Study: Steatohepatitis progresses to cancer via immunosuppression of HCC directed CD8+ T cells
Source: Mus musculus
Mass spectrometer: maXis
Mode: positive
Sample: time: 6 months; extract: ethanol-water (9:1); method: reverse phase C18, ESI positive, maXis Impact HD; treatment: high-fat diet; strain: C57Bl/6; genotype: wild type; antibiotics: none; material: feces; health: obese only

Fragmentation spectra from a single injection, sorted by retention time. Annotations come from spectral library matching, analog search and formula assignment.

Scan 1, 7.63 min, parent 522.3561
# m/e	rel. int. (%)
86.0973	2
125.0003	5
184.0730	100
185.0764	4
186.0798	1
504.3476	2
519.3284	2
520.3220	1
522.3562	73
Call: Fragments: 184.0730 C5H15NO4P+, 125.0003 C2H6O4P+. Ion formula C26H53NO7P+; adduct and structure open. Class: Glycerophospholipids. Confidence 1.00.

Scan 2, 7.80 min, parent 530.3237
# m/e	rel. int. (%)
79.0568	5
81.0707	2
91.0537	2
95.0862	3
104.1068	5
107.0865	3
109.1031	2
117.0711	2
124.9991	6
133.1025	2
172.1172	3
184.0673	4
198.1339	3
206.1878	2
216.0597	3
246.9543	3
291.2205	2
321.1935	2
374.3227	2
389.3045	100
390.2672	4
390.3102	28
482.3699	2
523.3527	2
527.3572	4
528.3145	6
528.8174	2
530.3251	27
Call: Level 3: LPE 22:4 | C27H48NO7P | [M+H]+.

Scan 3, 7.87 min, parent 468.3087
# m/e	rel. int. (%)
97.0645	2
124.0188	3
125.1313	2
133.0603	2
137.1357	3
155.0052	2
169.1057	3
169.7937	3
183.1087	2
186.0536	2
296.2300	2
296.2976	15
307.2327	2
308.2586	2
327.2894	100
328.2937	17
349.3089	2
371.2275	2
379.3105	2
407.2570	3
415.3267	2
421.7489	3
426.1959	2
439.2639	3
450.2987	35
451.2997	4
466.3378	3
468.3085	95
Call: Peaks explained: 450.2987 C22H45NO6P+, 327.2894 C20H39O3+. Fragments are those of a lysophosphatidylethanolamine. Mass fits LPE 17:0, C22H46NO7P, as [M+H]+.

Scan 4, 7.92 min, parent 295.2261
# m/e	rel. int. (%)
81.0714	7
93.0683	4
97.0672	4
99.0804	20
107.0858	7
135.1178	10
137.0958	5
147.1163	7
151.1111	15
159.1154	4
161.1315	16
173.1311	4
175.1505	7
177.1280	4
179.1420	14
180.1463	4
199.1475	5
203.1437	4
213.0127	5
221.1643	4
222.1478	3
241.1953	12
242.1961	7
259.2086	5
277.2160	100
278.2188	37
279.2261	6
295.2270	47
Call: Fragments: 277.2160 C18H29O2+, 151.1111 C10H15O+, 99.0804 C6H11O+. Ion C18H31O3+, likely [M+H]+ of C18H30O3; structure open. Confidence 0.93.

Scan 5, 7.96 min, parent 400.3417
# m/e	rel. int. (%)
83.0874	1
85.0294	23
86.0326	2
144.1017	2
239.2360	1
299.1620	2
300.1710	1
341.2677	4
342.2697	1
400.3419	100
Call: Fragments: 341.2677 C20H37O4+, 144.1017 C7H14NO2+, 85.0294 C4H5O2+. acylcarnitine; CAR 16:0; C23H45NO4; [M+H]+.

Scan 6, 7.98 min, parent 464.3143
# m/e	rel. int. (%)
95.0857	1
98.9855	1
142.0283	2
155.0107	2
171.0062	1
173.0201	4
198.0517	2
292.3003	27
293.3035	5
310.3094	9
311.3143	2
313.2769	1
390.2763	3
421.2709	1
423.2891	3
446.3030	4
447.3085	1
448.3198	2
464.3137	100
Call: Fragments: 446.3030 C23H45NO5P+, 310.3094 C20H40NO+, 292.3003 C20H38N+. Ion C23H47NO6P+, likely [M+H]+ of C23H46NO6P; structure open. Class: Glycerophospholipids. Confidence 0.97.
Structure candidates for C23H46NO6P [M+H]+, most likely first: CCCCCC=CCC=CCCCCCCCCNCCOP(=O)(O)OCC(O)CO (in silico) 0.14 | none of these 0.86

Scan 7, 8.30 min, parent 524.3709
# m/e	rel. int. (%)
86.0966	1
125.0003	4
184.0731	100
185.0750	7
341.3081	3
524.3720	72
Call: Fragment formulas: 184.0731 C5H15NO4P+, 125.0003 C2H6O4P+. Ion formula C26H55NO7P+; adduct and structure open. Class: Glycerophospholipids. Confidence 1.00.

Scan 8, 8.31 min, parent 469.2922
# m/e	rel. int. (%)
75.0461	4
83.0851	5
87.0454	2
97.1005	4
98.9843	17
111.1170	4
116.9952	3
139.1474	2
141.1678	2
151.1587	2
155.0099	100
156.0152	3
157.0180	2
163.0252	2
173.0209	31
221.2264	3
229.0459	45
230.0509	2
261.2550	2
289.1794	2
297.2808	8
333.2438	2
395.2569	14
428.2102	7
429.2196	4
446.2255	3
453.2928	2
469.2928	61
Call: Lipid LPG O-16:1 (C22H45O8P, [M+H]+); chains and positions are not fixed. Confidence 0.92.

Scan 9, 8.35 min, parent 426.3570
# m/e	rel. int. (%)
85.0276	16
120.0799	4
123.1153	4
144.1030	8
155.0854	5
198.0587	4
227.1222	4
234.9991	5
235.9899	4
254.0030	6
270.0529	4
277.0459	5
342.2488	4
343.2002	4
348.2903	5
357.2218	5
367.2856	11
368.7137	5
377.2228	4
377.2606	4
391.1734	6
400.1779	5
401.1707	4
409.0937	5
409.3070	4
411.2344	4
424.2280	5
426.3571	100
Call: Fragments: 367.2856 C22H39O4+, 348.2903 C22H38NO2+, 144.1030 C7H14NO2+, 85.0276 C4H5O2+. Fragments are those of a acylcarnitine. Mass fits CAR 18:1, C25H47NO4, as [M+H]+.

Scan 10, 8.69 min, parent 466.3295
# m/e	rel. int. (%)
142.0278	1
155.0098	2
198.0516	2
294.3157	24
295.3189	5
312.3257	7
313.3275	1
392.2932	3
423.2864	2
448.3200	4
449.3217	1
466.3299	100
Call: Fragment formulas: 312.3257 C20H42NO+, 294.3157 C20H40N+. Ion C23H49NO6P+, likely [M+H]+ of C23H48NO6P; structure open. Confidence 0.97.
Structure candidates for C23H48NO6P [M+H]+, most likely first: CCCCCCCCC=CCCCCCCCCNCCOP(=O)(O)OCC(O)CO (in silico) 0.09 | none of these 0.91

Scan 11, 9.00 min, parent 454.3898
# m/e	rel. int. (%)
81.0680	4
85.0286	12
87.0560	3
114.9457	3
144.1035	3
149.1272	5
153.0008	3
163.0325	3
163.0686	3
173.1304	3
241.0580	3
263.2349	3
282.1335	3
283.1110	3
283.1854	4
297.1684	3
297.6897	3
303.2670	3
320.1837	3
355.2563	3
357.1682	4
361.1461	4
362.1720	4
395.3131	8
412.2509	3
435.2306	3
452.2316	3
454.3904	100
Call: Lipid: CAR 20:1 (C27H51NO4, [M+H]+).

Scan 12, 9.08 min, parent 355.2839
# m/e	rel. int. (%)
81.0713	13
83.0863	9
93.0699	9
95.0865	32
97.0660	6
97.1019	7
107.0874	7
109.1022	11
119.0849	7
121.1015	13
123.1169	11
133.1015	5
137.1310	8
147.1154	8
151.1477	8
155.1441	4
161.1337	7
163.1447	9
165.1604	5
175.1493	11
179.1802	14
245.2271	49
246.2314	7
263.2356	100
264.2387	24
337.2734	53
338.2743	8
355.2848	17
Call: Losses: H2O (water) to 337.2734. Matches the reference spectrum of MG 18:2: C21H38O4, ion [M+H]+. The chain is known only by its carbons and double bonds. Belongs to monoacylglycerol.

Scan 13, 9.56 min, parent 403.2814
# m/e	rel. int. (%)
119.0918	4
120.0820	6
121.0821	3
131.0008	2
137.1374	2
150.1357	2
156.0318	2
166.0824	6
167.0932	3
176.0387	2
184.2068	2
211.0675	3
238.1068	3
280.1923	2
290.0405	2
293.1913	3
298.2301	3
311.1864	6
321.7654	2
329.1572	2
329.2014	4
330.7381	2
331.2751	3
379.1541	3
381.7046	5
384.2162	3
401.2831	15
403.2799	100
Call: Unknown.

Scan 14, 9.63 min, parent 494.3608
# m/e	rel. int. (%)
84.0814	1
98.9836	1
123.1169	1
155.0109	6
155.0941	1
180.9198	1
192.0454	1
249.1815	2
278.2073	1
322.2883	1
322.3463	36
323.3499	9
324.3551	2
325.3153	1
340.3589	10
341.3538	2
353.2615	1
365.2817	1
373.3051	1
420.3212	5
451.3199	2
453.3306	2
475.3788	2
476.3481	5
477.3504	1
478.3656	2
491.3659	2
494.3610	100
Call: Fragment formulas: 476.3481 C25H51NO5P+, 451.3199 C23H48O6P+, 340.3589 C22H46NO+, 322.3463 C22H44N+, 155.0109 C3H8O5P+. Lipid LPE O-20:1 (C25H52NO6P, [M+H]+); chains and positions are not fixed. Confidence 0.93.

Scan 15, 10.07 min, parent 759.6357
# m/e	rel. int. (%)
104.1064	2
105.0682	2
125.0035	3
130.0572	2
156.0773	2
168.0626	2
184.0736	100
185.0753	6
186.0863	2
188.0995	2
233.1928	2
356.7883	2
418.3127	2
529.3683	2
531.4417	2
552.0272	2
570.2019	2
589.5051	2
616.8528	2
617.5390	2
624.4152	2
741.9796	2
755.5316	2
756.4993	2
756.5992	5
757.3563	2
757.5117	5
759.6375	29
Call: sphingomyelin; SM 38:1;O2; C43H87N2O6P; [M+H]+.

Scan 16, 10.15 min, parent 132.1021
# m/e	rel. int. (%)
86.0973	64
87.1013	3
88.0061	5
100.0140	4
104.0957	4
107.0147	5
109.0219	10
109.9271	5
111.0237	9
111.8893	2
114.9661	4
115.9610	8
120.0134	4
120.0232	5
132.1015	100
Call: Ion C6H14NO2+, likely [M+H]+ of C6H13NO2; structure open. Class: Carboxylic acids and derivatives. Confidence 0.93.
Structure candidates for C6H13NO2 [M+H]+, most likely first: Leucine, CC(C)CC(N)C(=O)O 0.49 | Isoleucine, CCC(C)C(N)C(=O)O 0.07 | none of these 0.44

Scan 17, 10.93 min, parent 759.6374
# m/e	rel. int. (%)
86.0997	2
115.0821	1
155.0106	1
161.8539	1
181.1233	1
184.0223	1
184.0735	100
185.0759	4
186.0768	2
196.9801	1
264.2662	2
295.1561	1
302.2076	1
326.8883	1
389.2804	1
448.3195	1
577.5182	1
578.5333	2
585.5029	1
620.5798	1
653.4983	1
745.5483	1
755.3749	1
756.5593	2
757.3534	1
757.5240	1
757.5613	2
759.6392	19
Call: [M+H]+ of SM 38:1;O2, C43H87N2O6P (rule-based lipid annotation).

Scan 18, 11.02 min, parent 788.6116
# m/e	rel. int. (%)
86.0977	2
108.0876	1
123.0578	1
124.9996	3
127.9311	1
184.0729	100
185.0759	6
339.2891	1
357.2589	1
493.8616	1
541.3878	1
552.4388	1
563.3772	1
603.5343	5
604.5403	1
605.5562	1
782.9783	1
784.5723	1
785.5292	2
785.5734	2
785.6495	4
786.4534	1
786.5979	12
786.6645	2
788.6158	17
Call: Fragments: 603.5343 C39H71O4+, 184.0729 C5H15NO4P+. Lipid: PC 36:1 (C44H86NO8P, [M+H]+).

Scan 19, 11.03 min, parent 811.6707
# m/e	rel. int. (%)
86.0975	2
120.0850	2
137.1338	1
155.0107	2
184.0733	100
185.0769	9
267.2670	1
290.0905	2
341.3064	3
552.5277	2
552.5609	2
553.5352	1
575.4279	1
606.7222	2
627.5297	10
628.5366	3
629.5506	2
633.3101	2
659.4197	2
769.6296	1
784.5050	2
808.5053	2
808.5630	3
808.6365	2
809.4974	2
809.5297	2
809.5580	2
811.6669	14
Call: Lipid: SM 42:3;O2 (C47H91N2O6P, [M+H]+).

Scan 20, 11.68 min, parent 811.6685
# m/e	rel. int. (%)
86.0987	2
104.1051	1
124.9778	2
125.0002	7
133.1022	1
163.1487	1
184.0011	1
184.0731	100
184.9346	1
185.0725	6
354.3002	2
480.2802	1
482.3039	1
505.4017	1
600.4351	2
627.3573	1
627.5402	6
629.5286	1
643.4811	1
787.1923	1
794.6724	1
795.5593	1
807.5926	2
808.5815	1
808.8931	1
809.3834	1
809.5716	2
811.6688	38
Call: Fragments: 184.0731 C5H15NO4P+, 125.0002 C2H6O4P+. Fragments are those of a sphingomyelin. Mass fits SM 42:3;O2, C47H91N2O6P, as [M+H]+.

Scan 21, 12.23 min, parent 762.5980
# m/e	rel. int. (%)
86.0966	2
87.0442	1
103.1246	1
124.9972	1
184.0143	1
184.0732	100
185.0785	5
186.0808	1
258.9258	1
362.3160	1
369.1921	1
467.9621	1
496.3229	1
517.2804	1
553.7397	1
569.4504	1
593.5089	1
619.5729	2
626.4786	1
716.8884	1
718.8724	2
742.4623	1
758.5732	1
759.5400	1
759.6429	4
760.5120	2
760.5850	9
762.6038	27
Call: Fragments are those of a phosphatidylcholine. Mass fits PC 34:0, C42H84NO8P, as [M+H]+. Only the total of carbons and double bonds is known.

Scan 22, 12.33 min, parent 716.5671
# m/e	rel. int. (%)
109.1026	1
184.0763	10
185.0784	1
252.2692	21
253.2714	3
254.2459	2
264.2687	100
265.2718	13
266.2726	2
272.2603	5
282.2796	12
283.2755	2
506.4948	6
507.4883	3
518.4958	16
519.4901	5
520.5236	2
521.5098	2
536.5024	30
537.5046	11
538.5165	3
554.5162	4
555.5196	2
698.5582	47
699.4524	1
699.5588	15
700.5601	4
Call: Fragment formulas: 698.5582 C40H76NO8+, 536.5024 C34H66NO3+, 264.2687 C18H34N+. Ion C40H78NO9+, likely [M+H]+ of C40H77NO9; structure open. Class: Sphingolipids. Confidence 0.98.

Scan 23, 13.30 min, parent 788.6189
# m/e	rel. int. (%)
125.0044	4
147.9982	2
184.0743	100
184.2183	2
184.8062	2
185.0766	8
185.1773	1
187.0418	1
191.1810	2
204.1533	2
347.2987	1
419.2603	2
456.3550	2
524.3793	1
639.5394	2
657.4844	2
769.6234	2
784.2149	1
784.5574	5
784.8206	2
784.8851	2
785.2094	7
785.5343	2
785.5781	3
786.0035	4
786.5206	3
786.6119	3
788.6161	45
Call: Level 3: PC 36:1 | C44H86NO8P | [M+H]+. Sum composition; the individual chains are not resolved.

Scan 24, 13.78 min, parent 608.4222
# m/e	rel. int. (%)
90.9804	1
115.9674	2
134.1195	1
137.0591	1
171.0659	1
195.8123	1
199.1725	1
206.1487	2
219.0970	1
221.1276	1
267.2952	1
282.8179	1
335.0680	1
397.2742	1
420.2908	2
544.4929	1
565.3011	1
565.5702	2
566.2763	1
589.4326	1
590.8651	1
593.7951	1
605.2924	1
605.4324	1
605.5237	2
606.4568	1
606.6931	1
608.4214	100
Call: No confident match or formula.

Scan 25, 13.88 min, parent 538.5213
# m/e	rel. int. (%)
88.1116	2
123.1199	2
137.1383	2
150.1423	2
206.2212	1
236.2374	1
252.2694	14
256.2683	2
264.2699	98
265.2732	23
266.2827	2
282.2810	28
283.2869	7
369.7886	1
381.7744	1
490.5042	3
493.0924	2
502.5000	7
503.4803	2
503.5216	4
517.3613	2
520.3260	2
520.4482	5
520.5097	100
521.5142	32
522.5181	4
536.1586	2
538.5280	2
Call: Main product ions: 520.5097 C34H66NO2+, 282.2810 C18H36NO+, 264.2699 C18H34N+, 252.2694 C17H34N+. Lipid: Cer 18:1;O2/16:0 (C34H67NO3, [M+H]+). Double-bond positions are not determined.
